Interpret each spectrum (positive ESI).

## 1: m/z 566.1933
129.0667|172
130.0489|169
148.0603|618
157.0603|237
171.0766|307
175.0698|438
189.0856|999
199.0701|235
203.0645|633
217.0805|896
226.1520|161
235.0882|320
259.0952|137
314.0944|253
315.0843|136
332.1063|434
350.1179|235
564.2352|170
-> Ion C20H32N5O14+, likely [M+H]+ of C20H31N5O14; structure open. Class: Polypeptides. It comes off at 1.6 min.
Peak formulas, by exact mass: 130.0489 C5H8NO3+; 157.0603 C6H9N2O3+; 171.0766 C7H11N2O3+; 175.0698 C6H11N2O4+; 189.0856 C7H13N2O4+; 199.0701 C8H11N2O4+; 217.0805 C8H13N2O5+; 259.0952 C15H15O4+; 315.0843 C17H15O6+; 350.1179 C12H20N3O9+
Structure candidates for C20H31N5O14 [M+H]+, most likely first: NC(CO)C(=O)NC(CCC(=O)O)C(=O)NC(CC(=O)O)C(=O)NC(CO)C(=O)NC(CCC(=O)O)C(=O)O (in silico) (10%); CC(O)C(NC(=O)C(N)CC(=O)O)C(=O)NC(CC(=O)O)C(=O)NC(CO)C(=O)NC(CCC(=O)O)C(=O)O (in silico) (5%); other (85%)

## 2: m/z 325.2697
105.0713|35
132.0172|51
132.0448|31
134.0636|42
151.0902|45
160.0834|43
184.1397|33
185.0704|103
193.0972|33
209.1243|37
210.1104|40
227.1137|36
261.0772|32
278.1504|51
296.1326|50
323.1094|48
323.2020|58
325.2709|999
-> Unassigned. It comes off at 9.9 min.

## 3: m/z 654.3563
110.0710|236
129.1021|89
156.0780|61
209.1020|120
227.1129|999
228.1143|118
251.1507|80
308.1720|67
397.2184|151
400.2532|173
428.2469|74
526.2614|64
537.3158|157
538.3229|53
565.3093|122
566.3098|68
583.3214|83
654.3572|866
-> Ion C28H48N9O9+, likely [M+H]+ of C28H47N9O9; structure open. Class: Polypeptides. It comes off at 1.6 min.
Peak formulas, by exact mass: 110.0710 C5H8N3+; 129.1021 C6H13N2O+; 227.1129 C9H15N4O3+; 397.2184 C17H29N6O5+; 537.3158 C27H39N9O3+•; 654.3572 C28H48N9O9+ precursor

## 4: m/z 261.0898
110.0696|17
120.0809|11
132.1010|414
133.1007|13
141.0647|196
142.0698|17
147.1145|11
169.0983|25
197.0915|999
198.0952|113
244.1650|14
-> Ion C10H17N2O4S+, likely [M+H]+ of C10H16N2O4S; structure open. It comes off at 1.7 min.
Peak formulas, by exact mass: 132.1010 C6H14NO2+ loss of C4H3NO2S; 141.0647 C6H9N2O2+ loss of C4H8O2S; 197.0915 C9H13N2O3+ loss of CH4OS

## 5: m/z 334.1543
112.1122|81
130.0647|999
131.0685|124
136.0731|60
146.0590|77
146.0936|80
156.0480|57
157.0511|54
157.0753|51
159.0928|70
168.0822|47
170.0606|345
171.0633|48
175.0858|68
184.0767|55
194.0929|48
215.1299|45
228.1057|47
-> Ion C20H20N3O2+, likely [M+H]+ of C20H19N3O2; structure open. It comes off at 6.0 min.
Peak formulas, by exact mass: 130.0647 C9H8N+; 146.0590 C9H8NO+ loss of C11H12N2O; 157.0753 C10H9N2+ loss of C10H11NO2; 175.0858 C10H11N2O+ loss of C10H9NO

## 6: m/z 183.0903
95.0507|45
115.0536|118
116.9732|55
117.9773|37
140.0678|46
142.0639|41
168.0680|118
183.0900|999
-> Composition C12H11N2+; not identified further. It comes off at 12.2 min.
Peak formulas, by exact mass: 115.0536 C9H7+ loss of C3H4N2; 142.0639 C10H8N+ loss of C2H3N; 168.0680 C11H8N2+•; 183.0900 C12H11N2+ precursor

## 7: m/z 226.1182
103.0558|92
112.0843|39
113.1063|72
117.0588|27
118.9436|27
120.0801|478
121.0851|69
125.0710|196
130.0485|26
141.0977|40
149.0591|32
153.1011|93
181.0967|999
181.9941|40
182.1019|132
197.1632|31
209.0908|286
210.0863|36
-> Ion formula probably C10H16N3O3+. Class: Carboxylic acids and derivatives. It comes off at 2.6 min.
Peak formulas, by exact mass: 113.1063 C6H13N2+ loss of C4H3NO3; 120.0801 C8H10N+ loss of C2H6N2O3; 125.0710 C6H9N2O+ loss of C4H7NO2; 153.1011 C8H13N2O+ loss of C2H3NO2; 181.0967 C9H13N2O2+ loss of CH3NO; 209.0908 C10H13N2O3+ loss of NH3

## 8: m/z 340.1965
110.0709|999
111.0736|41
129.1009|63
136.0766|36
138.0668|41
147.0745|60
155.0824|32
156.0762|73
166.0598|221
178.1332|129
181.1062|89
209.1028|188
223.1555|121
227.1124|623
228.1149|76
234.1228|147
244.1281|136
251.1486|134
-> Ion C15H26N5O4+, likely [M+H]+ of C15H25N5O4; structure open. Class: Polypeptides. It comes off at 1.6 min.
Peak formulas, by exact mass: 110.0709 C5H8N3+; 129.1009 C6H13N2O+; 156.0762 C6H10N3O2+ loss of C9H16N2O2; 166.0598 C7H8N3O2+ loss of C8H18N2O2; 178.1332 C10H16N3+ loss of C5H10N2O4; 209.1028 C9H13N4O2+ loss of C6H13NO2; 227.1124 C9H15N4O3+ loss of C6H11NO; 234.1228 C12H16N3O2+ loss of C3H10N2O2; 244.1281 C10H18N3O4+ loss of C5H8N2; 251.1486 C12H19N4O2+ loss of C3H7NO2
Structure candidates for C15H25N5O4 [M+H]+, most likely first: CCC(C)C(N)C(=O)NC(Cc1cnc[nH]1)C(=O)NC(C)C(=O)O (46%); CC(C)CC(N)C(=O)NC(Cc1cnc[nH]1)C(=O)NC(C)C(=O)O (4%); other (50%)

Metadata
Organism: Cutibacterium acnes
Mass spectrometer: maXis
Sample metadata: treatment: monoculture; material: culture supernatant XAD16 extract; method: C18 reversed phase, ESI positive, maXis Q-TOF; medium: BHI liquid medium; strain: KPA171202; setting: anaerobic culture
Project: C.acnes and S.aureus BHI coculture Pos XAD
